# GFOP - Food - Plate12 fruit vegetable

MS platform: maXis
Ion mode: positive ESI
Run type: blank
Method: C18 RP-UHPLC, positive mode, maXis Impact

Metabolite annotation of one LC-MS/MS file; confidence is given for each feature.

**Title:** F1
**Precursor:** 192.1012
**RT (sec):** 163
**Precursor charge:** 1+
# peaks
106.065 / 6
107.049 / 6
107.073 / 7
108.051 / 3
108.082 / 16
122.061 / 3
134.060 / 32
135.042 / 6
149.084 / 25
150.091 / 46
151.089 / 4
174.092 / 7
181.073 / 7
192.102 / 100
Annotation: The ion is C11H14NO2+. Class: Pyridines and derivatives.
Assigned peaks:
106.065 = C7H8N+ (loss of C4H6O2)
107.049 = C7H7O+ (loss of C4H7NO)
107.073 = C7H9N+•
134.060 = C8H8NO+ (loss of C3H6O)
149.084 = C9H11NO+•
150.091 = C9H12NO+ (loss of C2H2O)
174.092 = C11H12NO+ (loss of H2O)
192.102 = C11H14NO2+ precursor

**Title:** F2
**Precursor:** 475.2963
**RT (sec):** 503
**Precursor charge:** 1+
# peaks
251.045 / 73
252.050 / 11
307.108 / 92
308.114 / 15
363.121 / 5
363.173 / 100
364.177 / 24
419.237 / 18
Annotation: Ion C28H44O4P+, likely [M+H]+ of C28H43O4P; structure open. Class: Organic phosphoric acids and derivatives.
Candidates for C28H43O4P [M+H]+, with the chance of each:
30% bis(2,4-ditert-butylphenyl) hydrogen phosphate, CC(C)(C)c1ccc(OP(=O)(O)Oc2ccc(C(C)(C)C)cc2C(C)(C)C)c(C(C)(C)C)c1
7% bis(2,6-ditert-butylphenyl) hydrogen phosphate, CC(C)(C)c1cccc(C(C)(C)C)c1OP(=O)(O)Oc1c(C(C)(C)C)cccc1C(C)(C)C
4% CC(C)(C)CC(C)(C)c1ccc(OP(=O)(O)Oc2ccc(C(C)(C)CC(C)(C)C)cc2)cc1
3% bis(3,5-ditert-butylphenyl) hydrogen phosphate, CC(C)(C)c1cc(OP(=O)(O)Oc2cc(C(C)(C)C)cc(C(C)(C)C)c2)cc(C(C)(C)C)c1
56% not listed
Assigned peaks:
251.045 = C12H12O4P+
307.108 = C16H20O4P+
363.173 = C20H28O4P+
419.237 = C24H36O4P+ (loss of C4H8)

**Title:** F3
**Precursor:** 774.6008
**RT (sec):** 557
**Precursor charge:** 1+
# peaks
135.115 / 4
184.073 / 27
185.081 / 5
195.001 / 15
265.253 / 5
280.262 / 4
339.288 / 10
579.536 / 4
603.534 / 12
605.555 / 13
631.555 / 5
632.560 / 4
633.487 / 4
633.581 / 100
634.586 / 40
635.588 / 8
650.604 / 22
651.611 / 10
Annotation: The ion is C43H85NO8P+. Class: Glycerophospholipids.
Assigned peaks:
184.073 = C5H15NO4P+
185.081 = C9H13O4+
265.253 = C18H33O+
339.288 = C21H39O3+
603.534 = C39H71O4+
632.560 = C40H74NO4+
633.581 = C41H77O4+
650.604 = C41H80NO4+

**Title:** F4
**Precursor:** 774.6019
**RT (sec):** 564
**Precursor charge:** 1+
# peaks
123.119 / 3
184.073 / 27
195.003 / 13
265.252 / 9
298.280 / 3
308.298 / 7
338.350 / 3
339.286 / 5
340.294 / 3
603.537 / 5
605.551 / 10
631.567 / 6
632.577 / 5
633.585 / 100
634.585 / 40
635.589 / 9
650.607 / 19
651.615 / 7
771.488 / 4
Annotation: The ion is C43H85NO8P+. Class: Glycerophospholipids.
Assigned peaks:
184.073 = C5H15NO4P+
265.252 = C18H33O+
603.537 = C39H71O4+
605.551 = C39H73O4+
631.567 = C41H75O4+
632.577 = C37H79NO4P+
633.585 = C41H77O4+
650.607 = C41H80NO4+

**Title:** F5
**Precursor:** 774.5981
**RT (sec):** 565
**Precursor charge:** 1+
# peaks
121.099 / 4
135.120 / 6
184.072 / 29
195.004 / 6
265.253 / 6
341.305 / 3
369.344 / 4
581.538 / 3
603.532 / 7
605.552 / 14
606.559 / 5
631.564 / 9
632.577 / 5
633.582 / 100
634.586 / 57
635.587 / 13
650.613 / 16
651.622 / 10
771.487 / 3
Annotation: The ion is C43H85NO8P+. Class: Glycerophospholipids.
Assigned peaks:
265.253 = C18H33O+
603.532 = C39H71O4+
605.552 = C39H73O4+
631.564 = C41H75O4+
632.577 = C37H79NO4P+
633.582 = C41H77O4+
634.586 = C37H81NO4P+

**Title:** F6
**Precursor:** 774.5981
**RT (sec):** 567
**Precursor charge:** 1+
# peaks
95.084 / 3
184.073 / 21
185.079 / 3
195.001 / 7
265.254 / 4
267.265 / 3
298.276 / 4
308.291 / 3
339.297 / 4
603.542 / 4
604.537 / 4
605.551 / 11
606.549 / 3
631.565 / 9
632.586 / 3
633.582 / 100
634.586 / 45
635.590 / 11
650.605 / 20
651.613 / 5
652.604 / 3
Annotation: The ion is C43H85NO8P+. Class: Glycerophospholipids.
Assigned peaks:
184.073 = C5H15NO4P+
605.551 = C39H73O4+
631.565 = C41H75O4+
633.582 = C41H77O4+
650.605 = C41H80NO4+

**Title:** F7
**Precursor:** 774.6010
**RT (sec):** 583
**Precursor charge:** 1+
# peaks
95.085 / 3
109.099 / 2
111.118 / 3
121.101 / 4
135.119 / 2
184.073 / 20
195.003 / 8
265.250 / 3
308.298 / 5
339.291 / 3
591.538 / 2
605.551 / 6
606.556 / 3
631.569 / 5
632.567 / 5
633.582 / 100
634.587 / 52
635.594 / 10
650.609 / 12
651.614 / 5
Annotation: The ion is C43H85NO8P+. Class: Glycerophospholipids.
Assigned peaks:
184.073 = C5H15NO4P+
605.551 = C39H73O4+
631.569 = C41H75O4+
633.582 = C41H77O4+
634.587 = C37H81NO4P+
635.594 = C41H79O4+
650.609 = C41H80NO4+

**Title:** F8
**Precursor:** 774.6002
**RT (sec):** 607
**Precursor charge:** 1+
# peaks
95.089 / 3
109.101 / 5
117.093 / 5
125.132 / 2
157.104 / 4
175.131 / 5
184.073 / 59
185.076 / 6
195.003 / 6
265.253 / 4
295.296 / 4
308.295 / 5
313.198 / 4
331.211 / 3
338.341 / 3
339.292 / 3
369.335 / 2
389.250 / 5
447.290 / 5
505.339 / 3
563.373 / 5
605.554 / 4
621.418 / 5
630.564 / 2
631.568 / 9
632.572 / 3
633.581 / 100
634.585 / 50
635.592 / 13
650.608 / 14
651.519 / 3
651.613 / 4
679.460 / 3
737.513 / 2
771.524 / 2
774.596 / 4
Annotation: The ion is C43H85NO8P+. Class: Glycerophospholipids.
Assigned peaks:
109.101 = C8H13+
184.073 = C5H15NO4P+
265.253 = C18H33O+
308.295 = C20H38NO+
563.373 = C29H56O8P+
631.568 = C41H75O4+
633.581 = C41H77O4+
650.608 = C41H80NO4+
774.596 = C43H85NO8P+ precursor

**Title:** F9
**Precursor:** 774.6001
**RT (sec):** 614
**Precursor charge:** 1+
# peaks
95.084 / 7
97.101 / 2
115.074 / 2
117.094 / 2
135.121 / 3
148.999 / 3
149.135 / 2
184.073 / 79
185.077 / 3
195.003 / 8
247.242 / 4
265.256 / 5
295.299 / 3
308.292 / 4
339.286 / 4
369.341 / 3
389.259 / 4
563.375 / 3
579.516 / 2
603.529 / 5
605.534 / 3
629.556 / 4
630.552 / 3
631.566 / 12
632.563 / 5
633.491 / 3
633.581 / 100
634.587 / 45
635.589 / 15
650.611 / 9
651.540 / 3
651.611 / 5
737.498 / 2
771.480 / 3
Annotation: The ion is C43H85NO8P+. Class: Glycerophospholipids.
Assigned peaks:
184.073 = C5H15NO4P+
247.242 = C18H31+
631.566 = C41H75O4+
632.563 = C40H74NO4+
633.581 = C41H77O4+
650.611 = C41H80NO4+

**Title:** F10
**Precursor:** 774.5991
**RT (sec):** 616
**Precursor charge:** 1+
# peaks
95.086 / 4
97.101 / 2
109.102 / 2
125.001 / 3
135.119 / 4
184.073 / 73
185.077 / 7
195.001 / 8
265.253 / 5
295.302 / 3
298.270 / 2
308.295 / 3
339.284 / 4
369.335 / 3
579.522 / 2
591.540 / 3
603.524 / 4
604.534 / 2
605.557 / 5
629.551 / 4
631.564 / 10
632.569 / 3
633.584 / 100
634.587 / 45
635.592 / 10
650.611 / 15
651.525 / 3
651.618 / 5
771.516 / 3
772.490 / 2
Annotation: The ion is C43H85NO8P+. Class: Glycerophospholipids.
Assigned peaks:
95.086 = C7H11+
184.073 = C5H15NO4P+
265.253 = C18H33O+
629.551 = C41H73O4+
631.564 = C41H75O4+
633.584 = C41H77O4+

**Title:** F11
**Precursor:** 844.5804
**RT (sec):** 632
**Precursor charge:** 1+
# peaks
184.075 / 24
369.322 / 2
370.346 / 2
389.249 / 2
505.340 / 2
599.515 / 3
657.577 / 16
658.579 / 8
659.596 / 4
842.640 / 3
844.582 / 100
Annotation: Formula only (level 4): ion C49H83NO8P+; adduct uncertain.
Assigned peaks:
370.346 = C26H44N+
389.249 = C27H33O2+
659.596 = C43H79O4+
844.582 = C49H83NO8P+ precursor

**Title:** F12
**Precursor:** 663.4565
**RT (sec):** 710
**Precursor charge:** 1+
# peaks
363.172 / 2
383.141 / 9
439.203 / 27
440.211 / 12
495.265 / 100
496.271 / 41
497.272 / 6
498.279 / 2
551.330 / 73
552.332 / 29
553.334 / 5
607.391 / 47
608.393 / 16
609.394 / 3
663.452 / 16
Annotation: Level 2: Tris(2,4-di-tert-butylphenyl)phosphate | C42H63O4P | [M+H]+ | CC(C)(C)c1ccc(OP(=O)(Oc2ccc(C(C)(C)C)cc2C(C)(C)C)Oc2ccc(C(C)(C)C)cc2C(C)(C)C)c(C(C)(C)C)c1. Compound class: Organic acids and derivatives / Organic phosphoric acids and derivatives.
Assigned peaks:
383.141 = C22H24O4P+
439.203 = C26H32O4P+
440.211 = C26H33O4P+•
495.265 = C30H40O4P+
551.330 = C34H48O4P+
607.391 = C38H56O4P+ (loss of C4H8)
663.452 = C42H64O4P+ precursor

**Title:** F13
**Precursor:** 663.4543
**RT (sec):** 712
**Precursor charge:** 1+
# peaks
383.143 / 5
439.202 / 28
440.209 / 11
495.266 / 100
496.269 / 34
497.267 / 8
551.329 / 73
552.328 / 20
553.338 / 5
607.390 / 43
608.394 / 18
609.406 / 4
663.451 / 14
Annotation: Level 2: Tris(2,4-di-tert-butylphenyl)phosphate | C42H63O4P | [M+H]+ | CC(C)(C)c1ccc(OP(=O)(Oc2ccc(C(C)(C)C)cc2C(C)(C)C)Oc2ccc(C(C)(C)C)cc2C(C)(C)C)c(C(C)(C)C)c1. (Organic phosphoric acids and derivatives).
Assigned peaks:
383.143 = C22H24O4P+
439.202 = C26H32O4P+
440.209 = C26H33O4P+•
495.266 = C30H40O4P+
551.329 = C34H48O4P+
607.390 = C38H56O4P+ (loss of C4H8)
663.451 = C42H64O4P+ precursor
